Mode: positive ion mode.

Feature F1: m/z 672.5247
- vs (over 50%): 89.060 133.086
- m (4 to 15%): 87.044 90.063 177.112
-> Peaks explained: 133.086 C6H13O3+, 89.060 C4H9O2+. C34H74NO11+; most likely C34H70O11 as [M+NH4]+. No structure assigned. Likely class: Organooxygen compounds. RT 6.4 min.
Candidates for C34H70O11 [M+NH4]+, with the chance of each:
- CCCCCCCCCCCCCCOCCOCCOCCOCCOCCOCCOCCOCCOCCOCCO, p=0.28
- CCCCCCCCCCCCC(C)OCCOCCOCCOCCOCCOCCOCCOCCOCCOCCO (in silico), p=0.05
- not listed, p=0.67

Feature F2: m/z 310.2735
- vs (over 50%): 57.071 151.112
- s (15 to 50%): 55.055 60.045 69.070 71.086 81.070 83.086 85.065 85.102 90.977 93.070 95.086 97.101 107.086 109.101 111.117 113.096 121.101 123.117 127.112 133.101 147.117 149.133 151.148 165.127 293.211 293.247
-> Peaks explained: 151.112 C10H15O+, 109.101 C8H13+, 69.070 C5H9+, 57.071 C4H9+. Ion formula C19H36NO2+; adduct and structure open. RT 6.4 min.

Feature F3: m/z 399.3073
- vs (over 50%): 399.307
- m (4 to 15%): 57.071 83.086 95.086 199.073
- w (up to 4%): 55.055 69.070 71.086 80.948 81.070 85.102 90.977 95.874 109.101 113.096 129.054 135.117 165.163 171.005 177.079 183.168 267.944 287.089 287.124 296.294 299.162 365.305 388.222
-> C21H44NaO5+; most likely C21H44O5 as [M+Na]+. No structure assigned. Another ion of the same compound would help confirm this. RT 6.3 min.

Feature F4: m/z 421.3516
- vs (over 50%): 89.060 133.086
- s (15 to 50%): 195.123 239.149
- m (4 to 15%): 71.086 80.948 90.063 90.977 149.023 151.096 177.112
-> Fragment formulas: 239.149 C10H23O6+, 195.123 C8H19O5+, 151.096 C6H15O4+. C23H49O6+; most likely C23H48O6 as [M+H]+. No structure assigned. RT 6.2 min.
Candidates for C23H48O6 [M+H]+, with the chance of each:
- 2-[2-[2-[2-(2-tridecoxyethoxy)ethoxy]ethoxy]ethoxy]ethanol, CCCCCCCCCCCCCOCCOCCOCCOCCOCCO, p=0.16
- CCCCCCCCCCCC(C)OCCOCCOCCOCCOCCO (in silico), p=0.08
- not listed, p=0.76

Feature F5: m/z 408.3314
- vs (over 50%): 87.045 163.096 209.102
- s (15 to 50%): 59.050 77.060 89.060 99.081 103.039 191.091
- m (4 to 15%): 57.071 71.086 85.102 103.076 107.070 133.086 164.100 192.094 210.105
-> Fragment formulas: 209.102 C8H17O6+, 191.091 C8H15O5+, 163.096 C7H15O4+, 103.039 C4H7O3+, 99.081 C6H11O+, 87.045 C4H7O2+. C21H46NO6+; most likely C21H42O6 as [M+NH4]+. No structure assigned. RT 6.2 min.
Candidates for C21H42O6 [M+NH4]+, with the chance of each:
- 2-[2-[2-(2-tridecoxyethoxy)ethoxy]ethoxy]acetic acid, CCCCCCCCCCCCCOCCOCCOCCOCC(=O)O, p=0.30
- not listed, p=0.70

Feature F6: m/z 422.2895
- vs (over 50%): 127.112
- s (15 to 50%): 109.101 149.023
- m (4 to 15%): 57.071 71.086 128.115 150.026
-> Peaks explained: 149.023 C8H5O3+, 127.112 C8H15O+. Ion formula C24H40NO5+; adduct and structure open. RT 6.5 min.

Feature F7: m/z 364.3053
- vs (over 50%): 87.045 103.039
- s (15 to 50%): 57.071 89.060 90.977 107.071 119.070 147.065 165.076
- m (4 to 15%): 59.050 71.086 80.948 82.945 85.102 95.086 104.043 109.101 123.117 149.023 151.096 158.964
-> Fragments: 165.076 C6H13O5+, 147.065 C6H11O4+, 119.070 C5H11O3+, 107.071 C4H11O3+, 103.039 C4H7O3+, 87.045 C4H7O2+. C19H42NO5+; most likely C19H38O5 as [M+NH4]+. No structure assigned. RT 6.2 min.
Candidates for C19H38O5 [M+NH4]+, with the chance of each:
- 2-[2-(2-tridecoxyethoxy)ethoxy]acetic acid, CCCCCCCCCCCCCOCCOCCOCC(=O)O, p=0.36
- not listed, p=0.64

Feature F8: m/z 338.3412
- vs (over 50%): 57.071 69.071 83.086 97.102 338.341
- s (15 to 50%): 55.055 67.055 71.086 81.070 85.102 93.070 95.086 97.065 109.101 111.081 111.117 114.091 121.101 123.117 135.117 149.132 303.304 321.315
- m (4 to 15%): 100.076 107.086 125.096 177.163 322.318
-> Ion formula C22H44NO+; adduct and structure open. RT 6.4 min.

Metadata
Mass spectrometer: Q Exactive
Run details: run type: blank
Title: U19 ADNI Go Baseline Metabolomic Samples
Tags: plasma
